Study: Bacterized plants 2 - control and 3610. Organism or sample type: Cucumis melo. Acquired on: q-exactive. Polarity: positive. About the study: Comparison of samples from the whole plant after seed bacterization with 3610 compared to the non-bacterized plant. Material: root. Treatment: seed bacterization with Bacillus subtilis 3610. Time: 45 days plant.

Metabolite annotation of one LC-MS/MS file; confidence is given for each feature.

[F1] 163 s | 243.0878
peakList = [(243.0877,100,"C12H11N4O2+ (precursor)"),(172.0870,17,"C10H10N3+ (loss of C2HNO2)"),(216.0770,15,"C11H10N3O2+ (loss of HCN)"),(200.0819,4,"C11H10N3O+ (loss of HNCO)"),(198.0662,3,"C11H8N3O+ (loss of CH3NO)"),(218.0924,1),(174.1022,1),(190.0976,1),(170.0712,1)]
Call: C12H10N4O2, seen as [M+H]+. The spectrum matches lumichrome, Cc1cc2nc3[nH]c(=O)[nH]c(=O)c3nc2cc1C (MSI level 2).

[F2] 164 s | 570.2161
peakList = [(151.0391,100,"C8H7O3+"),(169.0496,20,"C8H9O4+"),(313.0912,19,"C14H17O8+"),(295.0811,10,"C14H15O7+"),(137.0598,10,"C8H9O2+"),(127.0387,5,"C6H7O3+"),(85.0286,4),(107.0494,3),(121.0283,3),(109.0284,3),(97.0286,3),(145.0496,2),(105.0183,1),(81.0338,1),(125.0596,1),(229.1440,1),(147.1162,1)]
Call: Likely formula C26H32O13 ([M+NH4]+, ion C26H36NO13+).

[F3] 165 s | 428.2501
peakList = [(85.0286,100,"C4H5O2+"),(145.0496,70,"C6H9O4+"),(97.0285,66,"C5H5O2+"),(127.0390,53,"C6H7O3+"),(133.0495,34,"C5H9O4+"),(115.0390,33,"C5H7O3+"),(163.0604,16,"C6H11O5+"),(109.0285,13,"C6H5O2+"),(162.0371,9),(241.0708,8),(231.1017,6,"C14H15O3+"),(223.0609,6,"C11H11O5+"),(259.0815,6),(99.0441,5,"C5H7O2+"),(87.0439,5,"C4H7O2+"),(187.0946,5),(180.0475,5),(91.0391,3),(205.1060,3),(81.0336,3),(231.1379,3),(393.1396,2)]
Call: Likely formula C18H34O10 ([M+NH4]+, ion C18H38NO10+). Class: Fatty Acyls.

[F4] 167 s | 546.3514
peakList = [(117.0911,100,"C6H13O2+"),(367.2691,57,"C18H39O7+"),(175.1331,45,"C9H19O3+"),(233.1751,12,"C12H25O4+"),(115.0756,4,"C6H11O2+"),(251.1854,4),(85.0286,4),(127.0388,3),(145.0495,3),(217.1578,2),(171.1171,2),(99.0804,2)]
Call: Likely formula C24H48O12 ([M+NH4]+, ion C24H52NO12+).
Possible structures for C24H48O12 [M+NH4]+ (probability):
  CC(CO)OCC(C)OCC(C)OCC(C)OCC(C)OCC(C)OC1OC(CO)C(O)C(O)C1O (in silico) 0.08
  CC(O)COC(C)COC(C)COC(C)COC(C)COC(C)COC1OC(CO)C(O)C(O)C1O (in silico) 0.08
  other 0.84

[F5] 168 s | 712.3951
peakList = [(401.2328,100,"C24H33O5+"),(497.2927,39),(135.0807,11,"C9H11O+"),(479.2825,10),(83.0495,9,"C5H7O+"),(231.1381,8,"C15H19O2+"),(149.0965,8,"C10H13O+"),(145.1010,7,"C11H13+"),(171.1171,7,"C13H15+"),(159.1174,7,"C12H15+"),(365.2147,7),(383.2238,6,"C24H31O4+"),(515.3029,6),(341.2124,6,"C22H29O3+"),(688.8580,6),(161.0975,5),(323.1989,5),(93.0702,5,"C7H9+"),(277.1599,5,"C20H21O+"),(189.1280,5,"C13H17O+"),(133.1015,5,"C10H13+"),(120.9966,5)]
Call: Likely formula C36H54O13 ([M+NH4]+, ion C36H58NO13+).

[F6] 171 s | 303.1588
peakList = [(163.0391,100,"C9H7O3+"),(135.0441,42,"C8H7O2+"),(181.0497,36,"C9H9O4+"),(257.1538,17,"C17H21O2+ (loss of CH2O2)"),(285.1483,13,"C18H21O3+ (loss of H2O)"),(109.1013,10,"C8H13+"),(123.1169,7,"C9H15+"),(153.0548,7,"C8H9O3+"),(303.1596,7,"C18H23O4+ (precursor)"),(95.0857,6,"C7H11+"),(121.1013,6,"C9H13+"),(107.0492,5,"C7H7O+"),(137.0598,5,"C8H9O2+"),(175.0755,5,"C11H11O2+"),(215.0708,4,"C13H11O3+ (loss of C5H12O)"),(201.0912,4,"C13H13O2+"),(219.0654,4,"C12H11O4+ (loss of C6H12)"),(229.0860,4,"C14H13O3+ (loss of C4H10O)"),(233.0811,3),(149.0602,2),(177.0548,2),(187.0753,2)]
Call: Composition C18H23O4+; not identified further.

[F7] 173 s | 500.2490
peakList = [(163.0392,100,"C9H7O3+"),(221.0812,99,"C12H13O4+"),(181.0497,63,"C9H9O4+"),(285.1485,39),(303.1588,31,"C18H23O4+"),(175.0755,28,"C11H11O2+"),(135.0441,26,"C8H7O2+"),(257.1539,25,"C17H21O2+"),(109.1013,11,"C8H13+"),(123.1169,9,"C9H15+"),(95.0856,9,"C7H11+"),(121.1011,8,"C9H13+"),(201.0909,4,"C13H13O2+"),(215.0701,4,"C13H11O3+"),(229.0870,4,"C14H13O3+"),(219.0662,4),(193.0856,4),(153.0551,4),(177.0547,3),(137.0598,3),(107.0492,3),(233.0814,3)]
Call: Likely formula C24H34O10 ([M+NH4]+, ion C24H38NO10+).

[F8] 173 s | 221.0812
peakList = [(175.0755,100,"C11H11O2+ (loss of CH2O2)"),(221.0813,19,"C12H13O4+ (precursor)"),(193.0860,10,"C11H13O3+ (loss of CO)"),(119.0857,2),(147.0804,2),(105.0698,2),(135.0437,1),(129.0699,1)]
Call: Composition C12H13O4+; not identified further.

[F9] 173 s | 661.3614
peakList = [(111.0806,100,"C7H11O+"),(135.0806,71,"C9H11O+"),(123.0803,46,"C8H11O+"),(139.0755,43,"C8H11O2+"),(95.0493,37,"C6H7O+"),(165.0912,36,"C10H13O2+"),(175.1121,36,"C12H15O+"),(149.0961,36,"C10H13O+"),(481.2953,33,"C30H41O5+"),(463.2843,32,"C30H39O4+"),(161.0965,31,"C11H13O+"),(159.1169,28,"C12H15+"),(187.1119,25,"C13H15O+"),(97.0287,24,"C5H5O2+"),(113.0599,24,"C6H9O2+"),(137.0959,23,"C9H13O+"),(97.0648,22,"C6H9O+"),(179.1067,22,"C11H15O2+"),(107.0855,21,"C8H11+"),(85.0287,20,"C4H5O2+"),(121.1016,20,"C9H13+"),(93.0701,13,"C7H9+")]
Call: Composition C36H53O11+; not identified further.

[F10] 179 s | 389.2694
peakList = [(83.0493,100,"C5H7O+"),(219.1382,58,"C14H19O2+"),(179.1432,50,"C12H19O+"),(237.1484,45,"C14H21O3+"),(161.0960,42,"C11H13O+"),(159.1163,21,"C12H15+"),(137.0962,20,"C9H13O+"),(161.1327,19,"C12H17+"),(135.0803,17,"C9H11O+"),(371.2588,17,"C24H35O3+ (loss of H2O)"),(177.1277,16,"C12H17O+"),(135.1170,14,"C10H15+"),(353.2476,13,"C24H33O2+ (loss of 2 H2O)"),(107.0855,12,"C8H11+"),(175.1117,12,"C12H15O+"),(217.1586,10,"C15H21O+"),(201.1278,10,"C14H17O+"),(173.1331,9,"C13H17+"),(389.2680,9,"C24H37O4+ (precursor)"),(121.1009,6,"C9H13+"),(133.1009,6,"C10H13+"),(199.1480,6,"C15H19+")]
Call: Composition C24H37O4+; not identified further.

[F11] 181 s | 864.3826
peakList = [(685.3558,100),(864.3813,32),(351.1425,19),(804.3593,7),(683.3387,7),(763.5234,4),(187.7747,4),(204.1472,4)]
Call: Not annotated.

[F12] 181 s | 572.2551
peakList = [(127.0391,100,"C6H7O3+"),(105.0184,89,"C3H5O4+"),(85.0286,87,"C4H5O2+"),(97.0285,45,"C5H5O2+"),(109.0284,36,"C6H5O2+"),(231.0507,32,"C9H11O7+"),(87.0079,31,"C3H3O3+"),(145.0495,29,"C6H9O4+"),(159.0287,18,"C6H7O5+"),(81.0338,13,"C5H5O+"),(99.0443,12,"C5H7O2+"),(213.0394,11,"C9H9O6+"),(249.0607,4,"C9H13O8+"),(447.3500,3),(147.0291,3),(289.1437,2),(309.7497,2),(271.1656,2),(129.0183,2),(289.1773,2),(215.1425,2),(107.0491,2)]
Call: Likely formula C23H38O15 ([M+NH4]+, ion C23H42NO15+).

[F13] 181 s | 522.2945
peakList = [(135.1168,100,"C10H15+"),(203.1800,74,"C15H23+"),(119.0858,55,"C9H11+"),(221.1896,50,"C15H25O+"),(81.0699,44,"C6H9+"),(107.0854,40,"C8H11+"),(133.1011,38,"C10H13+"),(109.1012,30,"C8H13+"),(105.0703,27,"C8H9+"),(147.1166,25,"C11H15+"),(175.1482,24,"C13H19+"),(127.1117,23,"C8H15O+"),(95.0855,21,"C7H11+"),(193.1584,13,"C13H21O+"),(161.1325,11,"C12H17+"),(123.1169,10,"C9H15+"),(93.0701,10,"C7H9+"),(143.1065,9,"C8H15O2+"),(105.0185,9,"C3H5O4+"),(127.0390,9,"C6H7O3+"),(163.1483,8,"C12H19+"),(85.0286,8,"C4H5O2+")]
Call: Likely formula C24H40O11 ([M+NH4]+, ion C24H44NO11+).

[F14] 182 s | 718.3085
peakList = [(137.0598,100,"C8H9O2+"),(367.1549,40,"C22H23O5+"),(219.1014,22,"C13H15O3+"),(397.1644,21,"C23H25O6+"),(379.1548,13,"C23H23O5+"),(381.1705,9,"C23H25O5+"),(521.2181,7,"C30H33O8+"),(261.1121,6,"C15H17O4+"),(317.1172,6,"C21H17O3+"),(349.1422,6,"C22H21O4+"),(503.2061,6),(201.0904,3),(163.0751,3),(353.1379,3),(259.0965,3),(231.1014,3),(213.0916,3),(151.0755,3),(491.2083,2),(361.1436,2),(243.1019,2),(342.7446,2)]
Call: Likely formula C36H44O14 ([M+NH4]+, ion C36H48NO14+).

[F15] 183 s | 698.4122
peakList = [(385.2377,100,"C24H33O4+"),(367.2274,47,"C24H31O3+"),(325.2161,37,"C22H29O2+"),(343.2271,34,"C22H31O3+"),(403.2486,25,"C24H35O5+"),(307.2056,17,"C22H27O+"),(189.1277,16,"C13H17O+"),(483.3117,15),(135.0805,12,"C9H11O+"),(147.1169,12,"C11H15+"),(145.1012,11,"C11H13+"),(341.2116,11,"C22H29O3+"),(113.0961,11,"C7H13O+"),(175.1121,11,"C12H15O+"),(137.0961,10,"C9H13O+"),(465.3000,10),(179.1068,10,"C11H15O2+"),(349.2167,10,"C24H29O2+"),(223.1486,9,"C17H19+"),(95.0855,9,"C7H11+"),(149.0961,8,"C10H13O+"),(109.1013,7,"C8H13+")]
Call: Likely formula C36H56O12 ([M+NH4]+, ion C36H60NO12+).
Possible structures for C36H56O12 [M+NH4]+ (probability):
  CC(C)(O)C=CC(O)C(C)(O)C1C(O)CC2(C)C3CC=C4C(CC(OC5OC(CO)C(O)C(O)C5O)C(=O)C4(C)C)C3(C)C(=O)CC12C (in silico) 0.11
  CC1(C)C(=O)C(OC2OC(CO)C(O)C(O)C2O)CC2C1=CCC1C2(C)C(=O)CC2(C)C(C3(C)OC(C(C)(C)O)CC3O)C(O)CC12C 0.06
  CC(=CC1CC(C)(O)C2C(CC3(C)C4C(O)C=C5C(CC(OC6OC(CO)C(O)C(O)C6O)C(O)C5(C)C)C4(C)C(=O)CC23C)O1)CO 0.04
  other 0.79

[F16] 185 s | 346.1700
peakList = [(346.1680,100,"C16H28NO5S+ (precursor)"),(328.1580,90,"C16H26NO4S+ (loss of H2O)"),(169.0864,32,"C9H13O3+"),(282.1523,31,"C15H24NO2S+ (loss of CH2O2 + H2O)"),(311.1310,27,"C16H23O4S+ (loss of H2O + NH3)"),(329.1416,26,"C16H25O5S+ (loss of NH3)"),(151.0753,25,"C9H11O2+"),(255.0687,23),(283.1369,20,"C15H23O3S+ (loss of CH5NO2)"),(207.1384,19,"C13H19O2+"),(239.1099,14,"C13H19O2S+"),(230.0843,14,"C10H16NO3S+"),(137.0964,7,"C9H13O+"),(227.0745,6,"C11H15O3S+"),(183.0473,6,"C9H11O2S+"),(109.1020,6,"C8H13+"),(241.1260,5,"C13H21O2S+"),(271.1001,5,"C13H19O4S+ (loss of C3H9NO)"),(272.0941,5),(141.0365,5,"C7H9OS+"),(211.1158,4,"C12H19OS+"),(241.0901,4,"C12H17O3S+")]
Call: Likely formula C16H27NO5S ([M+H]+, ion C16H28NO5S+).

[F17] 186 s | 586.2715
peakList = [(127.0391,100,"C6H7O3+"),(105.0183,94,"C3H5O4+"),(85.0286,91,"C4H5O2+"),(145.0498,45,"C6H9O4+"),(109.0285,42,"C6H5O2+"),(97.0286,42,"C5H5O2+"),(231.0503,34,"C9H11O7+"),(140.0681,31),(81.0337,13,"C5H5O+"),(87.0078,12,"C3H3O3+"),(159.0295,11,"C6H7O5+"),(99.0441,9,"C5H7O2+"),(303.1590,8,"C18H23O4+"),(321.1689,6,"C18H25O5+"),(486.1030,6),(427.0764,6),(221.0089,5),(193.9497,5),(152.9713,5),(84.0943,4)]
Call: Likely formula C24H40O15 ([M+NH4]+, ion C24H44NO15+).

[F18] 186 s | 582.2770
peakList = [(81.0701,100,"C6H9+"),(105.0184,73,"C3H5O4+"),(127.0390,59,"C6H7O3+"),(85.0286,39,"C4H5O2+"),(137.1325,38,"C10H17+"),(231.0502,26,"C9H11O7+"),(97.0286,20,"C5H5O2+"),(109.0285,19,"C6H5O2+"),(145.0497,18,"C6H9O4+"),(87.0078,16,"C3H3O3+"),(249.0605,9,"C9H13O8+"),(99.0442,7,"C5H7O2+"),(95.0857,6,"C7H11+"),(81.0340,5,"C5H5O+"),(213.0397,5,"C9H9O6+"),(159.0289,5,"C6H7O5+"),(393.1030,4),(79.0543,3),(447.3471,3),(357.0835,1),(271.0799,1)]
Call: Likely formula C25H40O14 ([M+NH4]+, ion C25H44NO14+).

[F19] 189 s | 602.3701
peakList = [(602.3691,100,"C34H52NO8+ (precursor)"),(481.2951,24,"C30H41O5+"),(584.3595,19,"C34H50NO7+ (loss of H2O)"),(111.0806,15,"C7H11O+"),(137.0961,8,"C9H13O+"),(139.0753,7,"C8H11O2+"),(123.0805,6,"C8H11O+"),(165.0911,4,"C10H13O2+"),(159.1167,4,"C12H15+"),(369.2062,4,"C23H29O4+"),(97.0649,4,"C6H9O+"),(95.0855,3,"C7H11+"),(109.1011,3,"C8H13+"),(187.1115,3,"C13H15O+"),(183.1167,3,"C14H15+"),(151.1120,2,"C10H15O+"),(297.1846,2,"C20H25O2+"),(499.3059,2,"C30H43O6+"),(439.2850,2,"C28H39O4+"),(171.1170,2,"C13H15+"),(107.0855,2,"C8H11+"),(387.2163,2,"C23H31O5+")]
Call: Composition C34H52NO8+; not identified further.

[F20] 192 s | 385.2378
peakList = [(325.2160,100,"C22H29O2+ (loss of C2H4O2)"),(385.2379,90,"C24H33O4+ (precursor)"),(367.2267,86,"C24H31O3+ (loss of H2O)"),(307.2057,65,"C22H27O+ (loss of C2H6O3)"),(343.2261,59,"C22H31O3+ (loss of C2H2O)"),(147.1173,53,"C11H15+"),(223.1487,52,"C17H19+"),(189.1272,48,"C13H17O+"),(291.1740,42,"C21H23O+ (loss of C3H10O3)"),(249.1641,40,"C19H21+"),(341.2119,37,"C22H29O3+ (loss of C2H4O)"),(349.2166,33,"C24H29O2+ (loss of 2 H2O)"),(135.0805,32,"C9H11O+"),(137.0963,28,"C9H13O+"),(157.1013,28,"C12H13+"),(95.0855,25,"C7H11+"),(109.1013,25,"C8H13+"),(107.0856,25,"C8H11+"),(265.1949,24,"C20H25+"),(171.1169,24,"C13H15+"),(133.1011,22,"C10H13+"),(175.1117,22,"C12H15O+")]
Call: Composition C24H33O4+; not identified further. Class: Steroids and steroid derivatives. Possibly formed in the source.

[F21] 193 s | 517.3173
peakList = [(111.0804,100,"C7H11O+"),(113.0597,87,"C6H9O2+"),(481.2939,80,"C30H41O5+ (loss of 2 H2O)"),(123.0806,63,"C8H11O+"),(95.0493,59,"C6H7O+"),(139.0753,53,"C8H11O2+"),(97.0649,52,"C6H9O+"),(189.1277,47,"C13H17O+"),(159.1168,47,"C12H15+"),(179.1062,43,"C11H15O2+"),(137.0961,42,"C9H13O+"),(109.1012,39,"C8H13+"),(135.0806,36,"C9H11O+"),(165.0915,34,"C10H13O2+"),(147.1169,33,"C11H15+"),(499.3102,31),(145.1014,31,"C11H13+"),(187.1119,30,"C13H15O+"),(107.0852,30,"C8H11+"),(133.1011,30,"C10H13+"),(241.1585,29,"C17H21O+"),(171.1168,28,"C13H15+")]
Call: Likely formula C30H44O7 ([M+H]+, ion C30H45O7+).
Possible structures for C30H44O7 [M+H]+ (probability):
  Cucurbitacin D, CC(C)(O)C=CC(=O)C(C)(O)C1C(O)CC2(C)C3CC=C4C(CC(O)C(=O)C4(C)C)C3(C)C(=O)CC12C 0.28
  other 0.72

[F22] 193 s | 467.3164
peakList = [(109.1012,100,"C8H13+"),(467.3162,45,"C30H43O4+ (precursor)"),(151.1120,42,"C10H15O+"),(147.1169,31,"C11H15+"),(107.0856,26,"C8H11+"),(123.1168,25,"C9H15+"),(189.1275,24,"C13H17O+"),(81.0701,23,"C6H9+"),(159.1169,19,"C12H15+"),(109.0649,18,"C7H9O+"),(149.0964,17,"C10H13O+"),(133.1012,16,"C10H13+"),(145.1013,15,"C11H13+"),(449.3064,13,"C30H41O3+ (loss of H2O)"),(161.1326,12,"C12H17+"),(105.0700,11,"C8H9+"),(171.1170,11,"C13H15+"),(95.0857,11,"C7H11+"),(93.0700,10,"C7H9+"),(95.0492,10,"C6H7O+"),(121.1014,10,"C9H13+"),(135.1168,10,"C10H15+")]
Call: Composition C30H43O4+; not identified further. Possibly formed in the source.

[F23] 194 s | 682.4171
peakList = [(385.2376,100,"C24H33O4+"),(83.0857,54,"C6H11+"),(367.2273,44,"C24H31O3+"),(325.2160,38,"C22H29O2+"),(403.2481,36,"C24H35O5+"),(343.2270,33,"C22H31O3+"),(467.3158,25),(109.1013,24,"C8H13+"),(189.1274,18,"C13H17O+"),(307.2054,17,"C22H27O+"),(151.1119,14,"C10H15O+"),(339.2324,13,"C23H31O2+"),(145.1013,13,"C11H13+"),(147.1167,12,"C11H15+"),(349.2161,11,"C24H29O2+"),(137.0962,10,"C9H13O+"),(107.0856,9,"C8H11+"),(99.0806,8,"C6H11O+"),(121.1011,8,"C9H13+"),(179.1068,8,"C11H15O2+"),(175.1113,8,"C12H15O+"),(149.0962,7,"C10H13O+")]
Call: Likely formula C36H56O11 ([M+NH4]+, ion C36H60NO11+).

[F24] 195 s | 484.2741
peakList = [(85.0285,100,"C4H5O2+"),(97.0285,99,"C5H5O2+"),(115.0390,65,"C5H7O3+"),(145.0497,52,"C6H9O4+"),(133.0497,49,"C5H9O4+"),(127.0390,48,"C6H7O3+"),(173.1536,38,"C10H21O2+"),(85.1014,31,"C6H13+"),(287.1852,25,"C15H27O5+"),(163.0602,11,"C6H11O5+"),(241.0717,9,"C11H13O6+"),(127.1482,6,"C9H19+"),(99.0443,5,"C5H7O2+"),(109.0286,5,"C6H5O2+"),(259.0810,5,"C11H15O7+"),(223.0599,5,"C11H11O5+"),(150.0759,5,"C5H12NO4+"),(81.0337,4,"C5H5O+"),(87.0441,4),(91.0390,4),(193.0502,3),(103.0386,3)]
Call: Likely formula C21H38O11 ([M+NH4]+, ion C21H42NO11+).

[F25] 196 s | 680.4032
peakList = [(483.3110,100,"C30H43O5+"),(325.2164,84,"C22H29O2+"),(189.1275,60,"C13H17O+"),(465.3002,48),(385.2376,47,"C24H33O4+"),(367.2272,46,"C24H31O3+"),(343.2272,44,"C22H31O3+"),(145.1013,36,"C11H13+"),(147.1170,36,"C11H15+"),(81.0701,34,"C6H9+"),(307.2049,29,"C22H27O+"),(171.1169,20,"C13H15+"),(149.0965,20,"C10H13O+"),(441.3001,19,"C28H41O4+"),(423.2893,19,"C28H39O3+"),(123.0806,17,"C8H11O+"),(107.0855,16,"C8H11+"),(105.0699,16,"C8H9+"),(175.1119,15,"C12H15O+"),(135.1170,15,"C10H15+"),(135.0807,15,"C9H11O+"),(265.1949,14,"C20H25+")]
Call: Likely formula C36H54O11 ([M+NH4]+, ion C36H58NO11+).
